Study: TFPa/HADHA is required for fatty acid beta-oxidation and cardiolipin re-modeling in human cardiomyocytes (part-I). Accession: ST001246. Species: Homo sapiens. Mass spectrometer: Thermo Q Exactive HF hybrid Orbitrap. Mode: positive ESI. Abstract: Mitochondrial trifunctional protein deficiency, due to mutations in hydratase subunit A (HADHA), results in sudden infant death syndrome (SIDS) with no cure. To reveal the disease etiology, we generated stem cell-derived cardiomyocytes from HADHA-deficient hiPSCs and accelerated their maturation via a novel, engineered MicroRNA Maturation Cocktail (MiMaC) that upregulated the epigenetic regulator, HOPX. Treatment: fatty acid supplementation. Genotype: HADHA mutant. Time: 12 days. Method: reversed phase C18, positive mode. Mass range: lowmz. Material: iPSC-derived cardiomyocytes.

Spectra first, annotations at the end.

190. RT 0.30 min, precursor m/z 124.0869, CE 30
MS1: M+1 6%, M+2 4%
80.9617 : 1
83.0603 : 11 C4H7N2+
107.0603 : 2 C6H7N2+
124.0869 : 100 precursor
249. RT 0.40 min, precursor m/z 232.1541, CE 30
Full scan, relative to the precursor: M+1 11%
85.0284 : 100 C4H5O2+
173.0807 : 26 C8H13O4+
232.1542 : 66 precursor
275. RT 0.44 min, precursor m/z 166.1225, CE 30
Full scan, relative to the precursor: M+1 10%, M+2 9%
120.0808 : 82 C8H10N+
122.0601 : 6 C7H8NO+
124.0869 : 35
137.0835 : 97 C8H11NO+•
138.0913 : 8 C8H12NO+
166.1225 : 100 precursor
294. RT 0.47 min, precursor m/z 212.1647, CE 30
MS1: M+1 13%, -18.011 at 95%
81.0699 : 17 C6H9+
83.0855 : 28 C6H11+
93.0699 : 17 C7H9+
95.0492 : 9 C6H7O+
95.0854 : 8 C7H11+
97.0649 : 9 C6H9O+
100.0756 : 7 C5H10NO+
107.0855 : 13 C8H11+
111.0802 : 9 C7H11O+
114.0913 : 6 C6H12NO+
121.1009 : 9 C9H13+
125.1320 : 5 C9H17+
135.1166 : 5 C10H15+
141.0004 : 17
149.1325 : 48 C11H17+
159.1170 : 9 C12H15+
166.1590 : 53 C11H20N+
167.1427 : 20 C11H19O+
177.1275 : 6 C12H17O+
184.1698 : 14 C11H22NO+
195.1379 : 5 C12H19O2+
212.1644 : 100 precursor
298. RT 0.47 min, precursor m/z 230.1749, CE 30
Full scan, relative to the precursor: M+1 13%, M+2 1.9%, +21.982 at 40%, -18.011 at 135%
81.0701 : 5 C6H9+
83.0854 : 6 C6H11+
149.1324 : 16 C11H17+
166.1591 : 18 C11H20N+
167.1431 : 8 C11H19O+
184.1697 : 8 C11H22NO+
212.1644 : 100 C12H22NO2+
304. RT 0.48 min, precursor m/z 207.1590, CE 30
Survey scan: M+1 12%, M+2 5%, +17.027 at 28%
73.0648 : 100 C4H9O+
131.1066 : 6 C7H15O2+
314. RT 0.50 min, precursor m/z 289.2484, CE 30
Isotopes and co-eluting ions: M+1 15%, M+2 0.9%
90.9767 : 6
180.1747 : 6 C12H22N+
226.1801 : 100 C13H24NO2+
244.1902 : 8 C13H26NO3+
318. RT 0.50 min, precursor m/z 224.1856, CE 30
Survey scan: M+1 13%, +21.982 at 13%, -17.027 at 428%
73.0648 : 100 C4H9O+
131.1064 : 26 C7H15O2+
207.1591 : 9 C10H23O4+
325. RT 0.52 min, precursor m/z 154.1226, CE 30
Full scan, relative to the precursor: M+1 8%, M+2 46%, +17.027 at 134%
95.0851 : 1 C7H11+
111.0917 : 1
154.1225 : 100 precursor
330. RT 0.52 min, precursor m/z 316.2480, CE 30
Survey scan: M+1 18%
85.0284 : 100 C4H5O2+
155.1428 : 5 C10H19O+
257.1745 : 12 C14H25O4+
316.2480 : 75 precursor
339. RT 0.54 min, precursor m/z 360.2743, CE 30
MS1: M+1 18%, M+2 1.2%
85.0284 : 81 C4H5O2+
103.0391 : 3 C4H7O3+
144.1018 : 4 C7H14NO2+
145.0495 : 10 C6H9O4+
163.1477 : 3 C12H19+
283.1908 : 4 C16H27O4+
360.2742 : 100 precursor
350. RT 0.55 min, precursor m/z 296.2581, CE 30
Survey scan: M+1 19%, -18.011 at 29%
81.0699 : 38 C6H9+
83.0855 : 22 C6H11+
85.1013 : 21 C6H13+
93.0700 : 19 C7H9+
95.0855 : 49 C7H11+
107.0855 : 20 C8H11+
109.1009 : 31 C8H13+
113.0962 : 22 C7H13O+
121.1012 : 22 C9H13+
123.1169 : 22 C9H15+
127.1116 : 8 C8H15O+
133.1010 : 16 C10H13+
135.1169 : 21 C10H15+
137.1326 : 7 C10H17+
149.1329 : 18 C11H17+
153.1275 : 22 C10H17O+
233.2269 : 15 C17H29+
243.2107 : 18 C18H27+
261.2217 : 32 C18H29O+
279.1973 : 8
279.2312 : 100 C18H31O2+
296.2593 : 31 precursor
354. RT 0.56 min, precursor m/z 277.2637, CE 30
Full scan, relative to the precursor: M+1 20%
140.1433 : 58 C9H18N+
204.1749 : 11 C14H22N+
220.2054 : 5 C15H26N+
277.2635 : 100 precursor
359. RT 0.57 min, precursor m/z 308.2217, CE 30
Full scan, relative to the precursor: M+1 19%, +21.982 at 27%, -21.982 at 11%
76.0217 : 5
80.9479 : 11
81.0702 : 5 C6H9+
85.0649 : 33 C5H9O+
129.0727 : 12
137.0961 : 13 C9H13O+
163.1119 : 12 C11H15O+
165.0907 : 5 C10H13O2+
170.1182 : 4 C9H16NO2+
171.1188 : 5
179.0478 : 4
179.1069 : 6 C11H15O2+
189.1282 : 4 C13H17O+
191.1074 : 4 C12H15O2+
207.1381 : 21 C13H19O2+
220.1769 : 4
245.1903 : 15 C17H25O+
255.1745 : 5 C18H23O+
273.1844 : 40 C18H25O2+
290.2109 : 5 C18H28NO2+
291.1953 : 100 C18H27O3+
308.2213 : 56 precursor
364. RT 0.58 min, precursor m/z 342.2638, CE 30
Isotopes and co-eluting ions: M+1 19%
85.0284 : 100 C4H5O2+
163.1481 : 5 C12H19+
181.1586 : 4 C12H21O+
283.1901 : 11 C16H27O4+
342.2637 : 81 precursor
370. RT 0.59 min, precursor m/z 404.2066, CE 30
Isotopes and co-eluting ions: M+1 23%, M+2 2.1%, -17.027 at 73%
105.0700 : 100 C8H9+
121.0648 : 40 C8H9O+
129.0548 : 6 C6H9O3+
147.0652 : 8 C6H11O4+
387.1824 : 5
390. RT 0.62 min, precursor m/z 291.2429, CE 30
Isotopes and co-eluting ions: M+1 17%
140.1436 : 3 C9H18N+
274.2163 : 19 C18H28NO+
291.2430 : 100 precursor
395. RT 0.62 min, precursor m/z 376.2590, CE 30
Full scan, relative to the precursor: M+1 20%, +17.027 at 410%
94.0601 : 1
94.0678 : 1
209.1283 : 4 C11H17N2O2+
218.1286 : 1 C12H16N3O+
219.1121 : 1 C12H15N2O2+
275.1751 : 2 C16H23N2O2+
292.2015 : 5 C16H26N3O2+
293.1856 : 6 C16H25N2O3+
302.1859 : 11 C17H24N3O2+
358.2488 : 1 C21H32N3O2+
376.2589 : 100 precursor
404. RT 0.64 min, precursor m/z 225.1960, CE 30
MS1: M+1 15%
83.0855 : 3 C6H11+
100.1121 : 26 C6H14N+
102.1275 : 1 C6H16N+
143.1178 : 6 C7H15N2O+
225.1960 : 100 precursor
408. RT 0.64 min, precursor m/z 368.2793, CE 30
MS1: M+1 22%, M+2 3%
81.0700 : 4 C6H9+
85.0285 : 92 C4H5O2+
189.1637 : 7 C14H21+
368.2794 : 100 precursor
450. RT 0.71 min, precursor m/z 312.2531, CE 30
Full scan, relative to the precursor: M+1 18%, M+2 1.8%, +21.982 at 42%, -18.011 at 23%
81.0699 : 4 C6H9+
95.0855 : 4 C7H11+
107.0854 : 5 C8H11+
109.1012 : 4 C8H13+
127.1117 : 21 C8H15O+
133.1012 : 6 C10H13+
147.1167 : 7 C11H15+
151.1117 : 8 C10H15O+
165.1279 : 5 C11H17O+
179.1429 : 69 C12H19O+
249.2219 : 8 C17H29O+
277.2160 : 100 C18H29O2+
294.2426 : 64 C18H32NO2+
295.2266 : 62 C18H31O3+
464. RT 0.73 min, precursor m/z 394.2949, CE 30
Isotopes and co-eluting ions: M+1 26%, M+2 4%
79.0542 : 4 C6H7+
81.0699 : 6 C6H9+
85.0284 : 69 C4H5O2+
93.0699 : 7 C7H9+
95.0855 : 5 C7H11+
107.0855 : 5 C8H11+
109.1012 : 3 C8H13+
121.1011 : 5 C9H13+
135.1167 : 4 C10H15+
144.1018 : 4 C7H14NO2+
157.0495 : 4 C7H9O4+
191.1797 : 5 C14H23+
215.1797 : 3 C16H23+
394.2949 : 100 precursor
470. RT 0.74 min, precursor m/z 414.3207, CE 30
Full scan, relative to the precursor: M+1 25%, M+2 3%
85.0284 : 63 C4H5O2+
95.0856 : 4 C7H11+
144.1015 : 3 C7H14NO2+
145.0494 : 7 C6H9O4+
414.3211 : 100 precursor
473. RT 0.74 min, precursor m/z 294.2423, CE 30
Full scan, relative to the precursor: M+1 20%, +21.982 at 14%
71.0856 : 53 C5H11+
79.0542 : 15 C6H7+
81.0698 : 25 C6H9+
91.0543 : 9 C7H7+
93.0699 : 27 C7H9+
95.0855 : 26 C7H11+
99.0804 : 73 C6H11O+
105.0700 : 10 C8H9+
107.0853 : 19 C8H11+
119.0854 : 12 C9H11+
121.1011 : 27 C9H13+
133.1010 : 12 C10H13+
135.1167 : 31 C10H15+
149.1324 : 10 C11H17+
151.1116 : 28 C10H15O+
161.1324 : 40 C12H17+
163.1114 : 15 C11H15O+
179.1429 : 100 C12H19O+
196.1694 : 51 C12H22NO+
259.2052 : 21 C18H27O+
277.2160 : 71 C18H29O2+
294.2422 : 38 precursor
583. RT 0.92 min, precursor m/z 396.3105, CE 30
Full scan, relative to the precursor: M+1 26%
81.0699 : 4 C6H9+
85.0284 : 94 C4H5O2+
95.0856 : 5 C7H11+
144.1019 : 4 C7H14NO2+
217.1948 : 4 C16H25+
396.3105 : 100 precursor

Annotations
190 (124.0869): Ion formula C6H10N3+; adduct and structure open.
249 (232.1541): Ion formula C11H22NO4+; adduct and structure open.
275 (166.1225): Ion formula C10H16NO+; adduct and structure open.
294 (212.1647): Ion formula C12H22NO2+; adduct and structure open. May be an in-source fragment of 298.
298 (230.1749): Likely formula C12H23NO3 ([M+H]+, ion C12H24NO3+). Likely class: Fatty Acyls.
Possible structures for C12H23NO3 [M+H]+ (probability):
  12-amino-12-oxododecanoic acid, NC(=O)CCCCCCCCCCC(=O)O (in silico) (0.21)
  other (0.79)
304 (207.1590): Likely formula C10H22O4 ([M+H]+, ion C10H23O4+). Likely class: Organooxygen compounds.
Possible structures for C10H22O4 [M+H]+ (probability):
  COCC(C)OCC(C)OCC(C)O (0.44)
  2-[2-(2-methoxypropoxy)propoxy]propan-1-ol, COC(C)COC(C)COC(C)CO (0.04)
  other (0.52)
314 (289.2484): Best ion formula, uncertain: C15H33N2O3+.
318 (224.1856): Likely formula C10H22O4 ([M+NH4]+, ion C10H26NO4+).
Possible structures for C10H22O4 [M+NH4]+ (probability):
  COCC(C)OCC(C)OCC(C)O (0.25)
  other (0.75)
325 (154.1226): Ion formula C9H16NO+; adduct and structure open. Another ion of the same compound would help confirm this.
330 (316.2480): Ion formula C17H34NO4+; adduct and structure open. Likely class: Fatty Acyls.
339 (360.2743): Fragments are those of a acylcarnitine. Mass fits CAR 12:0;O, C19H37NO5, as [M+H]+.
350 (296.2581): Ion formula C18H34NO2+; adduct and structure open.
354 (277.2637): Ion formula C18H33N2+; adduct and structure open.
Possible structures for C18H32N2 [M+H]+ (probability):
  C=CC=C(C=C)CCCNC1CC(C)(C)NC(C)(C)C1 (0.05)
  CC(C)(C)C1=CCNC(C2CC(C(C)(C)C)CCN2)=C1 (0.05)
  CC1=CC(C)C(C=NC2CC(C)(C)NC(C)(C)C2)CC1 (in silico) (0.05)
  other (0.85)
359 (308.2217): Ion formula C18H30NO3+; adduct and structure open.
364 (342.2638): [M+H]+ of CAR 12:1, C19H35NO4 (rule-based lipid annotation).
370 (404.2066): Likely formula C22H26O6 ([M+NH4]+, ion C22H30NO6+).
Possible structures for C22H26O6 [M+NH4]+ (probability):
  Cc1ccc(C2OC3COC(c4ccc(C)cc4)OC3C(C(O)CO)O2)cc1 (0.47)
  Cc1ccc(C2OCC(C(O)C(O)C3COC(c4ccc(C)cc4)O3)O2)cc1 (0.09)
  Cc1ccccc1C1OC2COC(c3ccccc3C)OC2C(C(O)CO)O1 (0.04)
  Cc1ccc(C2OCC(C3OC(c4ccc(C)cc4)OC3C(O)CO)O2)cc1 (0.03)
  other (0.37)
390 (291.2429): Ion formula C18H31N2O+; adduct and structure open.
395 (376.2590): Ion formula C21H34N3O3+; adduct and structure open.
404 (225.1960): [M+H]+ of C13H24N2O: Dicyclohexylurea, O=C(NC1CCCCC1)NC1CCCCC1. Likely class: Organic carbonic acids and derivatives.
Possible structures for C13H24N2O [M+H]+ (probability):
  Dicyclohexylurea, O=C(NC1CCCCC1)NC1CCCCC1 (0.98)
  other (0.02)
408 (368.2793): Level 3: CAR 14:2 | C21H37NO4 | [M+H]+.
450 (312.2531): Ion formula C18H34NO3+; adduct and structure open. Likely class: Hydroxy acids and derivatives.
464 (394.2949): Ion formula C23H40NO4+; adduct and structure open. Likely class: Fatty Acyls.
470 (414.3207): CAR 16:1;O, C23H43NO5, [M+H]+; acylcarnitine by its class-specific fragments. The places of the oxygens and of any double bond are not determined.
473 (294.2423): Ion formula C18H32NO2+; adduct and structure open. May be an in-source fragment of 450.
583 (396.3105): Level 3: CAR 16:2 | C23H41NO4 | [M+H]+.
